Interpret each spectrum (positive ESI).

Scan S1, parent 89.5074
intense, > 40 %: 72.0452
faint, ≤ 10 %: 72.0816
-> Not annotated. Observed at 6.2 min. CE 30.

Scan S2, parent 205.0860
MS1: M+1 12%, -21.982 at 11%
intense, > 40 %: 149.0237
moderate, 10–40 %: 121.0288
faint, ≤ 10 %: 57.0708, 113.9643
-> The ion is C12H13O3+. Observed at 6.2 min. CE 30.
Annotated peaks: m/z 57.0708 C4H9+ | m/z 121.0288 C7H5O2+ | m/z 149.0237 C8H5O3+

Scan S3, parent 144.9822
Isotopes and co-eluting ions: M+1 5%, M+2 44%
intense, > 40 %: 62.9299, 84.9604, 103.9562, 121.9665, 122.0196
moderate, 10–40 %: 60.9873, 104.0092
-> No annotation. Observed at 6.3 min. CE 30.

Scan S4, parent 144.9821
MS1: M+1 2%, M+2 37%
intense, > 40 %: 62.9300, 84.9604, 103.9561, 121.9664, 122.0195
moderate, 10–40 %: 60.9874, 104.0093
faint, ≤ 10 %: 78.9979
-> No confident match or formula. Observed at 6.4 min. CE 30.

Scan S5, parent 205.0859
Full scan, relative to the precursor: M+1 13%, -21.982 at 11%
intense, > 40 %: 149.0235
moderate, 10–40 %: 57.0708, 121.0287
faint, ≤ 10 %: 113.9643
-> The ion is C12H13O3+. Observed at 6.5 min. CE 30.
Annotated peaks: m/z 57.0708 C4H9+ | m/z 121.0287 C7H5O2+ | m/z 149.0235 C8H5O3+

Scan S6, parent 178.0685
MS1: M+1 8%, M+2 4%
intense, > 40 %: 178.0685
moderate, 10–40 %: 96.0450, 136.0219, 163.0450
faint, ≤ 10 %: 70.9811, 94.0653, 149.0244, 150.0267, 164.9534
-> The ion is C10H12NS+. Observed at 6.5 min. CE 30.
Annotated peaks: m/z 94.0653 C6H8N+ | m/z 136.0219 C7H6NS+ | m/z 163.0450 C9H9NS+• | m/z 178.0685 precursor

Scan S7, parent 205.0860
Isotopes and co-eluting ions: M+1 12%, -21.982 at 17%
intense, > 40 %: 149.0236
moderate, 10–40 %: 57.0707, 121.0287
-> The ion is C12H13O3+. Likely class: Benzene and substituted derivatives. Observed at 6.8 min. CE 30.
Annotated peaks: m/z 57.0707 C4H9+ | m/z 121.0287 C7H5O2+ | m/z 149.0236 C8H5O3+

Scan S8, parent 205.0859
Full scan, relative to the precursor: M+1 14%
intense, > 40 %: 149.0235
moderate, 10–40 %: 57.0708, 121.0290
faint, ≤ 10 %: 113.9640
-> The ion is C12H13O3+. Observed at 6.9 min. CE 30.
Annotated peaks: m/z 57.0708 C4H9+ | m/z 121.0290 C7H5O2+ | m/z 149.0235 C8H5O3+

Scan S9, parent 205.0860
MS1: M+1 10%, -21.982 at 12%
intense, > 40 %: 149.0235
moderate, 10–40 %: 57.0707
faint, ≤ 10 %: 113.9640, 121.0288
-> The ion is C12H13O3+. Observed at 7.0 min. CE 30.
Annotated peaks: m/z 57.0707 C4H9+ | m/z 121.0288 C7H5O2+ | m/z 149.0235 C8H5O3+

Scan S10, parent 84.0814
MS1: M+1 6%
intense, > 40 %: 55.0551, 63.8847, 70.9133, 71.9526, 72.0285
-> Unassigned. Observed at 7.1 min. CE 30.

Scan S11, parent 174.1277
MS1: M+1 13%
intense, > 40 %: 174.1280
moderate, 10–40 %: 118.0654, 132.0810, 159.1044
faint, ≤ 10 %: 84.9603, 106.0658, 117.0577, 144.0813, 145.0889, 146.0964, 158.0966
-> Putatively 2,2,4-Trimethyl-1,2-dihydroquinoline (C12H15N, [M+H]+): CC1=CC(C)(C)Nc2ccccc21. Observed at 7.1 min. CE 30.
Annotated peaks: m/z 106.0658 C7H8N+ | m/z 118.0654 C8H8N+ | m/z 132.0810 C9H10N+ | m/z 144.0813 C10H10N+ | m/z 145.0889 C10H11N+• | m/z 146.0964 C10H12N+ | m/z 158.0966 C11H12N+ | m/z 159.1044 C11H13N+• | m/z 174.1280 precursor

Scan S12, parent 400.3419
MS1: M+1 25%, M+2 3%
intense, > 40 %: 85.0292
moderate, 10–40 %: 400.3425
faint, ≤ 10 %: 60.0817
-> The ion is C23H46NO4+. Likely class: Fatty Acyls. Observed at 7.1 min. CE 30.
Annotated peaks: m/z 60.0817 C3H10N+ | m/z 85.0292 C4H5O2+ | m/z 400.3425 precursor

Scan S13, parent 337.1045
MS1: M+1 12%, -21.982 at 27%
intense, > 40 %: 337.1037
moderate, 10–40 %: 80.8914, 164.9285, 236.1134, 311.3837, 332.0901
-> No annotation. Observed at 7.2 min. CE 30.

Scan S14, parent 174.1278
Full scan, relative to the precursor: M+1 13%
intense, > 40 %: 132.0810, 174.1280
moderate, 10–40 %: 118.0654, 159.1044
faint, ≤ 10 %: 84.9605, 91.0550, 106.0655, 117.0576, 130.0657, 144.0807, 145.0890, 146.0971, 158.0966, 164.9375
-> 2,2,4-Trimethyl-1,2-dihydroquinoline, C12H15N, [M+H]+, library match (level 2). SMILES CC1=CC(C)(C)Nc2ccccc21. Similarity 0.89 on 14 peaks. Observed at 7.4 min. CE 30.
Annotated peaks: m/z 91.0550 C7H7+ | m/z 106.0655 C7H8N+ | m/z 118.0654 C8H8N+ | m/z 130.0657 C9H8N+ | m/z 132.0810 C9H10N+ | m/z 144.0807 C10H10N+ | m/z 145.0890 C10H11N+• | m/z 146.0971 C10H12N+ | m/z 158.0966 C11H12N+ | m/z 159.1044 C11H13N+• | m/z 174.1280 precursor

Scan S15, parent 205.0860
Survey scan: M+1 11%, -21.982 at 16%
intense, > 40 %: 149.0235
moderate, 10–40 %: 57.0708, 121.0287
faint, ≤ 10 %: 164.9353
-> The ion is C12H13O3+. Likely class: Benzene and substituted derivatives. Observed at 7.4 min. CE 30.
Annotated peaks: m/z 57.0708 C4H9+ | m/z 121.0287 C7H5O2+ | m/z 149.0235 C8H5O3+

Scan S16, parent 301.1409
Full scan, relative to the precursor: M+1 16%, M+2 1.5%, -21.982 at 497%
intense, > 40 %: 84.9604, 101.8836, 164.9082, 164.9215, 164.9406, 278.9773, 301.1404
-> No confident match or formula. Observed at 7.5 min. CE 30.

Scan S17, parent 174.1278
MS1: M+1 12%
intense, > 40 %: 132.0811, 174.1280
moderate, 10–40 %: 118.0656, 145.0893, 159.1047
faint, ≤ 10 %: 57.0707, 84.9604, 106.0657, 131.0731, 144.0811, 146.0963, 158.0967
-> [M+H]+, C12H15N, CC1=CC(C)(C)Nc2ccccc21, 2,2,4-Trimethyl-1,2-dihydroquinoline [level 2]. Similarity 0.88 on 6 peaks. Observed at 7.5 min. CE 30.
Annotated peaks: m/z 118.0656 C8H8N+ | m/z 132.0811 C9H10N+ | m/z 144.0811 C10H10N+ | m/z 145.0893 C10H11N+• | m/z 158.0967 C11H12N+ | m/z 159.1047 C11H13N+• | m/z 174.1280 precursor

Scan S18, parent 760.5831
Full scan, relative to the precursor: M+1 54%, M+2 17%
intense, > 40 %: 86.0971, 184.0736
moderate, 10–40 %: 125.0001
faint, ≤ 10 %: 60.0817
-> phosphatidylcholine; PC 34:1; C42H82NO8P; [M+H]+. Sum composition; the individual chains are not resolved. Observed at 7.6 min. CE 30.
Annotated peaks: m/z 60.0817 C3H10N+ | m/z 86.0971 C5H12N+ | m/z 125.0001 C2H6O4P+ | m/z 184.0736 C5H15NO4P+

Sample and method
Species: Homo sapiens
Mass spectrometer: Thermo Q Exactive Orbitrap
Strain: 5637 bladder cancer cell line
Time: 24 h
Material: cultured cells
Method: positive mode, reversed phase
This injection: treatment: Hypoxia plus glucose restriction; chromatography: Reversed phase; Acquity UPLC HSS T3 (150 x 2.1mm,1.8um)
Data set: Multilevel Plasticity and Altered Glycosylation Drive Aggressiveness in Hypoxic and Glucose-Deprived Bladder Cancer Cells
